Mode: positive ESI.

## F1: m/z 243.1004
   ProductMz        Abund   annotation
    105.0684            2
    107.0482           36 C7H7O+ hydroxybenzyl
    108.0528            2
    121.0638            6 C8H9O+ (loss of C7H6O2)
    123.0438           91 C7H7O2+ (loss of C8H8O)
    124.0483            9
    133.0645           67 C9H9O+ (loss of C6H6O2)
    134.0672            4
    137.0615            8
    149.0584            5 C9H9O2+ (*C1COc2cc(O)ccc2C1)
    210.0927            3
    233.1931            4
    243.0995          100 C15H15O3+ precursor
Assignment: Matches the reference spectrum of Equol. Formula C15H14O3, ion [M+H]+, structure Oc1ccc(C2COc3cc(O)ccc3C2)cc1. Retention 4.0 min.

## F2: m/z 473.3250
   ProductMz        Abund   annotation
     97.0647            8     C6H9O+
    119.0835            6
    133.1007            6    C10H13+
    149.0958            6   C10H13O+
    159.1148           22
    161.1322           15    C12H17+
    173.1305           16
    177.1638            7    C13H21+
    199.1441            6
    201.1634            5    C15H21+
    213.1633            6    C16H21+
    215.1445            6
    217.1588            6   C15H21O+
    219.1725            6   C15H23O+
    397.2708           19 C26H37O3+ (loss of C3H8O2)
    398.2803            6 C26H38O3+•
    437.3040           17 C29H41O3+ (loss of 2 H2O)
    455.3151           46 C29H43O4+ (loss of H2O)
    456.3202           10
    457.3336            6
    471.3097           12
    473.3260          100 C29H45O5+ precursor
Assignment: The ion is C29H45O5+. (p = 1.00). Retention 5.1 min.

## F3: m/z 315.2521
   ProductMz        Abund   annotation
     81.0705           23      C6H9+
     95.0857           26     C7H11+
     97.1002            7     C7H13+
    109.1007           19     C8H13+
    121.0991            8
    123.1176           14
    133.1012            9 C10H13+ (loss of C8H22O4)
    135.1135            8
    137.1289           10
    147.1184           13
    155.1069            8 C9H15O2+ (loss of C9H20O2)
    161.1302           13
    173.1164           23 C9H17O3+ (loss of C9H18O)
    180.0059            7
    195.0276            9
    223.1673            7
    243.2120            9
    261.2233           32
    279.2314          100 C18H31O2+ (loss of 2 H2O)
    280.2336           20
    297.2394           29
    315.2548           10 C18H35O4+ precursor
Assignment: The ion is C18H35O4+. This ion alone may not settle the call. (p = 0.96). Retention 5.8 min.

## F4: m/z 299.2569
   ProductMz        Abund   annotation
     81.0705           50      C6H9+
     83.0853           46     C6H11+
     95.0855           41     C7H11+
     97.1014           58     C7H13+
    109.0996           20
    111.1176           37
    121.0998           37 C9H13+ (loss of C9H22O3)
    133.1001           29 C10H13+ (loss of C8H22O3)
    135.1154           21 C10H15+ (loss of C8H20O3)
    147.1161           22 C11H15+ (loss of C7H20O3)
    149.1303           22
    151.1105           25 C10H15O+ (loss of C8H20O2)
    163.1457           32
    179.1417           21
    179.1767           19
    245.2253           51 C18H29+ (loss of 3 H2O)
    246.2282           21
    263.2361           96 C18H31O+ (loss of 2 H2O)
    264.2382           30
    281.2461          100 C18H33O2+ (loss of H2O)
    282.2525           42
    283.2410           23
Assignment: The ion is C18H35O3+. May be an in-source fragment. (p = 1.00). Retention 7.4 min.

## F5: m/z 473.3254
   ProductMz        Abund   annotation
     95.0876            7
    145.1008            9    C11H13+
    149.1320           15    C11H17+
    159.1164            9    C12H15+
    173.1328            7    C13H17+
    177.1631           97    C13H21+
    178.1693           15
    183.1150            7
    189.1647            8
    191.1779           10    C14H23+
    205.1199            6
    215.1401            7
    243.1365            8  C16H19O2+
    261.1435            9
    279.1554           13
    305.1736            8 C18H25O4+ (loss of C11H20O)
    437.3051            6 C29H41O3+ (loss of 2 H2O)
    455.3148          100 C29H43O4+ (loss of H2O)
    456.3163           36
    461.2887           14
    461.7889            8
    473.3255           10 C29H45O5+ precursor
Assignment: Ion C29H45O5+, likely [M+H]+ of C29H44O5; structure open. (p = 0.94). Retention 6.4 min.

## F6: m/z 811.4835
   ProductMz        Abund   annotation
     97.0293            4
    109.0269            6
    127.0386           15    C6H7O3+
    145.0504           21
    175.1465            3
    177.1275            4   C12H17O+
    177.1645            3
    187.0589            7   C8H11O5+
    205.0693          100   C8H13O6+
    206.0737            6
    215.1763            3
    301.0884            4
    337.1140            6
    338.1203            2
    339.2504            7  C20H35O4+
    357.2841            2
    421.3461            7   C30H45O+
    439.3510           15
    440.3659            4
    457.3664           28  C30H49O3+
    458.3758           10 C30H50O3+•
    811.4716            2 C43H71O14+ precursor
Assignment: Ion C43H71O14+, likely [M+H]+ of C43H70O14; structure open. Class: Prenol lipids. (p = 0.91). Retention 5.6 min.

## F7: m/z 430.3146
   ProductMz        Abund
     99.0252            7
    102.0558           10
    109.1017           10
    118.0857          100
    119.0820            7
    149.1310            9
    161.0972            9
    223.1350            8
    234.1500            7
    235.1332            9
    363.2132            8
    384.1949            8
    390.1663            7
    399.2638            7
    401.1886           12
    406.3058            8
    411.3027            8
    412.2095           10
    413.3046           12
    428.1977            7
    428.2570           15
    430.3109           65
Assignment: Unknown. Retention 4.0 min.

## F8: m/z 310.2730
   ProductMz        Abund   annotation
     81.0689           27      C6H9+
    107.0851           14     C8H11+
    109.0943            8
    119.0937           10
    124.1276            8
    126.0947            8
    138.0818           10
    145.0986            8
    162.1492            8 C8H20NO2+ (loss of C11H16)
    165.0887           13
    179.1817           11
    257.2266           12 C19H29+ (loss of 2 H2O + NH3)
    269.1555            9
    274.2563            8
    275.1360            8
    275.2406            8
    276.1482           17
    277.8947           10
    282.0264            8
    292.2631          100 C19H34NO+ (loss of H2O)
    293.2076           18
    293.2671           30
Assignment: The ion is C19H36NO2+. (p = 0.99). Retention 6.2 min.

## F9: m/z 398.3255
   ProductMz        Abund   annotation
     85.0280           25    C4H5O2+
     95.0861            2     C7H11+
    109.1023            2
    111.0437            1
    135.1203            3
    136.0579            1
    144.1022            3  C7H14NO2+
    175.1471            1    C13H19+
    184.0738            1
    189.1642            1
    204.1803            1
    271.2437            1
    275.1650            1
    339.2494            3
    340.2557            1
    369.7503            1
    378.3098            1
    379.3247            2
    391.2972            1
    395.2168            1
    396.2832            3
    398.3258          100 C23H44NO4+ precursor
Assignment: Fragments are those of a acylcarnitine. Mass fits CAR 16:1, C23H43NO4, as [M+H]+. Retention 7.1 min.

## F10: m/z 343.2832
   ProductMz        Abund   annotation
     81.0693           28      C6H9+
     93.0698           12      C7H9+
     95.0849           15     C7H11+
    109.1001           26     C8H13+
    119.0864           11
    121.1019           25
    123.1176           11
    135.1183           10
    137.1315           10    C10H17+
    139.1104           18    C9H15O+
    147.1138            8
    161.1330           10
    173.1176            9
    173.1294            9
    179.1462           12
    243.2120           15
    261.2219           29
    279.2317          100 C18H31O2+ (loss of C2H8O2)
    280.2334           32
    297.2406           19 C18H33O3+ (loss of C2H6O)
    325.2756           23
    343.2849           25 C20H39O4+ precursor
Assignment: The ion is C20H39O4+. This ion alone may not settle the call. (p = 0.92). Retention 7.6 min.

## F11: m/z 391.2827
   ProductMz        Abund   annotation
     99.0428            4    C5H7O2+
    133.1000            5    C10H13+
    135.1157            7    C10H15+
    145.1014            7    C11H13+
    147.1144           10
    157.1004            4
    159.1155            5    C12H15+
    199.1497            5
    213.1620            5 C16H21+ (loss of C8H18O4)
    245.1501            7
    273.1862            6
    309.2587            5
    337.2514           14 C24H33O+ (loss of 3 H2O)
    353.2432            6
    355.2626          100 C24H35O2+ (loss of 2 H2O)
    356.2663           17
    357.2700            4
    371.2524            8
    373.2740           77 C24H37O3+ (loss of H2O)
    374.2783           13
    389.2661            5
    391.2860           35 C24H39O4+ precursor
Assignment: The ion is C24H39O4+. Class: Steroids and steroid derivatives. (p = 1.00). Retention 4.5 min.

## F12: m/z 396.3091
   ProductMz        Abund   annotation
     79.0541            3      C6H7+
     85.0281           22    C4H5O2+
    107.0687            2
    113.0585            2    C6H9O2+
    121.1015            2     C9H13+
    133.0596            2
    141.9773            2
    144.1028            3
    151.1490            2
    161.1329            2    C12H17+
    187.1478            2    C14H19+
    191.1868            3
    199.1501            2
    220.1721            1
    224.0703            2
    225.1027            2
    255.1565            2
    337.2365            2 C20H33O4+ (loss of C3H9N)
    373.2231            2
    377.3164            2
    394.2633           13
    396.3093          100 C23H42NO4+ precursor
Assignment: Lipid: CAR 16:2 (C23H41NO4, [M+H]+). Retention 6.6 min.

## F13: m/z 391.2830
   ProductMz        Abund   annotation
    145.0994           12
    147.1157           51    C11H15+
    148.1182           11
    161.1284           10
    177.1286           11
    185.1317           12    C14H17+
    187.1511           12
    213.1618           24
    309.2569           30 C23H33+ (loss of CH6O4)
    310.2646           11   C23H34+•
    325.2527           37 C23H33O+ (loss of CH6O3)
    327.2717           32
    335.2326           11
    337.2504           22 C24H33O+ (loss of 3 H2O)
    353.2446           18
    355.2605           61 C24H35O2+ (loss of 2 H2O)
    371.2554           99
    372.2564           33
    373.2733          100 C24H37O3+ (loss of H2O)
    374.2734           38
    389.2530           16
    391.2810           46 C24H39O4+ precursor
Assignment: The ion is C24H39O4+. (p = 1.00). Retention 6.0 min.
Possible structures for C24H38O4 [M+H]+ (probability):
12-Ketolithocholic acid, CC(CCC(=O)O)C1CCC2C3CCC4CC(O)CCC4(C)C3CC(=O)C12C 0.10
3beta-Hydroxy-11-oxo-5beta-cholan-24-oic Acid, CC(CCC(=O)O)C1CCC2C3CCC4CC(O)CCC4(C)C3C(=O)CC12C 0.10
3a,7k-chenodeoxy-cholic-acid, CC(CCC(=O)O)C1CCC2C3C(=O)CC4CC(O)CCC4(C)C3CCC12C 0.05
other 0.75

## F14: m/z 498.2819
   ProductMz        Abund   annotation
     86.0962            3
     88.0388           11   C3H6NO2+
     98.9833            3
    106.0493           14   C3H8NO3+
    124.9979            4
    155.0087            7
    173.0195            8  C3H10O6P+
    184.0731          100 C5H15NO4P+
    185.0755            9
    239.2387            4
    260.0460            3
    280.2596            3
    313.2721           97 C19H37O3+ (loss of C3H8NO6P)
    314.2770           12
    326.2698            8
    393.2368           18 C19H38O6P+ (loss of C3H7NO3)
    394.2347            3
    480.2702           17 C22H43NO8P+ (loss of H2O)
    481.2841            6
    495.3159            7
    496.3375           49
    498.2791           32 C22H45NO9P+ precursor
Assignment: [M+H]+ of LPS 16:0, C22H44NO9P. (p = 0.91). Retention 7.1 min.

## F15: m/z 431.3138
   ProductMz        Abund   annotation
    113.0580           15
    131.0844           14    C10H11+
    133.1015           13    C10H13+
    141.0900           37   C8H13O2+
    145.1018           12
    147.1174           20
    159.1133           13
    169.0994           12
    171.1165           25    C13H15+
    187.1469           15    C14H19+
    201.1639           19    C15H21+
    211.1478           13    C16H19+
    221.1562           14
    253.1923           20
    255.2088           14 C19H27+ (loss of C8H16O4)
    271.2029           14
    301.2504           13 C21H33O+ (loss of C6H10O3)
    395.2912           80 C27H39O2+ (loss of 2 H2O)
    396.2993           17 C27H40O2+•
    413.3045          100 C27H41O3+ (loss of H2O)
    414.3056           15
    431.3150           33 C27H43O4+ precursor
Assignment: The ion is C27H43O4+. (p = 0.99). Retention 4.2 min.

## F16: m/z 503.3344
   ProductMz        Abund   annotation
    109.1038           34
    121.1016           27     C9H13+
    135.1142           24
    145.1007           29    C11H13+
    149.1300           21
    159.1151           22
    161.1309           23    C12H17+
    185.1325           37    C14H17+
    231.1311           21
    233.1516           36  C15H21O2+
    235.1649           25
    249.1518           23
    421.3090           26 C29H41O2+ (loss of CH6O4)
    437.3080           21
    439.3198           34 C29H43O3+ (loss of CH2O2 + H2O)
    449.3043           40 C30H41O3+ (loss of 3 H2O)
    467.3147           99 C30H43O4+ (loss of 2 H2O)
    468.3159           33
    483.3150           30
    485.3246          100 C30H45O5+ (loss of H2O)
    501.3143           31
    503.3379           35 C30H47O6+ precursor
Assignment: The ion is C30H47O6+. (p = 0.90). Retention 5.4 min.

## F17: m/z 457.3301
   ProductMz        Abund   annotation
     95.0842           19
    117.0690           16      C9H9+
    119.0852           18     C9H11+
    121.0964           15
    131.0858           14    C10H11+
    145.1001           15    C11H13+
    159.1097           16
    163.1456           20
    175.1475           19    C13H19+
    187.1470           30    C14H19+
    189.1623           20    C14H21+
    199.1474           22    C15H19+
    273.1772           13
    405.2768           16 C28H37O2+ (loss of CH8O2)
    409.3144           13
    413.3062           28
    421.3102           25 C29H41O2+ (loss of 2 H2O)
    439.3207          100 C29H43O3+ (loss of H2O)
    440.3217           22
    441.2968           48 C28H41O4+ (loss of CH4)
    455.3630           14
    457.3319           79 C29H45O4+ precursor
Assignment: The ion is C29H45O4+. (p = 0.97). Retention 5.1 min.

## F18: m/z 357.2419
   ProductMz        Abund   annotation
    145.0973            7
    159.1160            8 C12H15+ (loss of C11H18O3)
    179.1053            9 C11H15O2+ (loss of C12H18O)
    185.1325            7 C14H17+ (loss of C9H16O3)
    187.1116            7 C13H15O+ (loss of C10H18O2)
    195.1159           10 C15H15+ (loss of C8H18O3)
    197.1264            7
    201.1226            8
    211.1490           11
    213.1259            8 C15H17O+ (loss of C8H16O2)
    227.1486            6
    229.1320            6
    257.1540            6
    311.2279            6
    321.2199           19 C23H29O+ (loss of 2 H2O)
    322.2196           11
    328.7155            6
    339.2306          100 C23H31O2+ (loss of H2O)
    340.2309           17
    341.2348            7
    355.2663           10
    357.2419           92 C23H33O3+ precursor
Assignment: The ion is C23H33O3+. (p = 0.99). Retention 4.3 min.

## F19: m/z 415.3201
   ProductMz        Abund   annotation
     81.0738            7
    109.0594            6
    119.0854          100     C9H11+
    120.0867           11
    133.1018            8
    135.0799           31    C9H11O+
    136.0773            6
    145.1005           14    C11H13+
    157.1006            7    C12H13+
    159.1159           15    C12H15+
    161.1288            9
    173.1319           14    C13H17+
    201.1657            7
    237.1868            9
    241.1929            9
    379.2977            9 C27H39O+ (loss of 2 H2O)
    397.3102           68 C27H41O2+ (loss of H2O)
    398.3084           18
    413.2659           46
    413.3435            7
    413.3709            7
    415.3207           50 C27H43O3+ precursor
Assignment: The ion is C27H43O3+. (p = 0.99). Retention 6.0 min.
Possible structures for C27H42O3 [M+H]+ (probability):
delta7-Dafachronic acid, CC(CCCC(C)C1CCC2C3=CCC4CC(=O)CCC4(C)C3CCC21C)C(=O)O 0.10
CCC1(C)CCCC2(C)C1CCC1(C)C2CC(O)C2(C)C3=C(CCC12)C(C)OC3=O 0.03
other 0.87

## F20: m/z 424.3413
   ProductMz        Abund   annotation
     85.0285           21    C4H5O2+
     95.0851            2     C7H11+
    109.1030            2
    111.0799            1    C7H11O+
    121.1008            2     C9H13+
    123.1165            2     C9H15+
    135.1202            1
    144.1030            2
    147.1151            1
    149.1322            2    C11H17+
    159.1165            1    C12H15+
    161.1359            1
    175.1502            1
    177.1615            2
    189.1611            1
    231.1463            1
    263.2366            1 C18H31O+ (loss of C7H15NO3)
    337.2085            1
    409.3447            1
    422.3441            2
    422.7793            1
    424.3417          100 C25H46NO4+ precursor
Assignment: The ion is C25H46NO4+. (p = 0.99). Retention 7.4 min.

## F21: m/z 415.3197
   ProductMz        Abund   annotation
    107.0867            9
    119.0839           14
    133.1015           10    C10H13+
    141.0923            7
    145.1022            7
    147.1190           10
    149.1294            9
    161.1224            7
    171.1154            7    C13H15+
    173.1326            8    C13H17+
    213.1629           28    C16H21+
    255.2073           20
    357.2765           44 C24H37O2+ (loss of C3H6O)
    358.2898           12
    375.2814            7
    379.2939            8
    395.2982           11
    397.3101          100 C27H41O2+ (loss of H2O)
    398.3162           13
    413.2407           11
    413.3050           27
    415.3185           47 C27H43O3+ precursor
Assignment: The ion is C27H43O3+. Class: Steroids and steroid derivatives. (p = 1.00). Retention 5.6 min.

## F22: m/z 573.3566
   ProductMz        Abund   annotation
    185.1642            2
    213.1628            2
    337.2526            3
    439.3659           23
    440.3705            9
    457.3799           17 C26H53N2O2S+ (loss of C3O5)
    458.3813            7
    475.3891          100 C29H51N2O3+ (loss of H2O4S)
    476.3931           31
    477.3915            5
    493.3996           22 C29H53N2O4+ (loss of SO3)
    494.4038            7
    573.3520            4 C29H53N2O7S+ precursor
Assignment: Ion C29H53N2O7S+, likely [M+H]+ of C29H52N2O7S; structure open. Class: Steroids and steroid derivatives. (p = 0.97). Retention 3.9 min.
Possible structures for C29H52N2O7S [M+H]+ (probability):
CC(CCC(=O)NCCCCCN)C1CCC2C3C(O)CC4CC(OS(=O)(=O)O)CCC4(C)C3CC(O)C12C (in silico) 0.17
CC(CCC(=O)NCCCCCN)C1CCC2C3C(O)CC4CC(O)CCC4(C)C3CC(OS(=O)(=O)O)C12C (in silico) 0.03
other 0.80

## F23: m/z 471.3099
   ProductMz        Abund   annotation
    119.0851            7     C9H11+
    149.0585            7    C9H9O2+
    161.1308            9
    171.1146           13
    173.1286           13
    185.1292           17
    186.1373            7
    187.1472           12    C14H19+
    219.1375           23  C14H19O2+
    220.1412            9
    221.1522           15  C14H21O2+
    231.1348           11
    327.2841           39
    389.2855           15
    407.2937           52 C28H39O2+ (loss of CH2O2 + H2O)
    435.2963           13
    453.2982          100 C29H41O4+ (loss of H2O)
    454.3085           20
    455.3163           20
    468.3145            8
    469.3350           10
    471.3125           28 C29H43O5+ precursor
Assignment: The ion is C29H43O5+. (p = 0.96). Retention 7.4 min.

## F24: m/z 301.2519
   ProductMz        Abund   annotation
     81.0699            9      C6H9+
     83.0852           10     C6H11+
     95.0859            6     C7H11+
     97.1011            7     C7H13+
    109.1012            7 C8H13+ (loss of C13H20O)
    121.0989           11
    133.0991            8
    135.1159           13 C10H15+ (loss of C11H18O)
    145.0991            6
    147.1162           24 C11H15+ (loss of C10H18O)
    149.1299            8
    159.1140            9
    161.1321           10 C12H17+ (loss of C9H16O)
    173.1299            7
    201.1667            6
    240.1009           11
    263.2294            8
    281.1535            6
    281.2374            6
    283.2415           74 C21H31+ (loss of H2O)
    284.2481           15   C21H32+•
    301.2513          100 C21H33O+ precursor
Assignment: The ion is C21H33O+. Class: Steroids and steroid derivatives. (p = 1.00). Retention 7.4 min.

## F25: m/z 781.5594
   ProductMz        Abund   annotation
     85.0273            6    C4H5O2+
    145.0993           10
    147.0666            5
    175.1445            4
    199.1468            6    C15H19+
    213.1618           11
    309.2562           58    C23H33+
    310.2616           16
    337.2556           14  C17H37O6+
    355.2622           77  C24H35O2+
    356.2682           17
    357.2753            8
    366.2398            5
    373.2713           69  C24H37O3+
    374.2769           17
    391.2831          100  C24H39O4+
    392.2862           28
    393.2919            6
    423.3633            7
    693.9831            6
    694.9998            4
    778.0868            5
Assignment: The ion is C48H77O8+. (p = 1.00). Retention 5.9 min.

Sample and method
Sample origin: Mus musculus
MS platform: Bruker impact HD (Q-TOF)
Preparation in this study: Tissue and biofluid extracts analysed by LC-MS/MS on a Bruker impact HD Q-TOF.
Sample: treatment: saline (vehicle control); time: embryonic day 17.5; material: feces
Title: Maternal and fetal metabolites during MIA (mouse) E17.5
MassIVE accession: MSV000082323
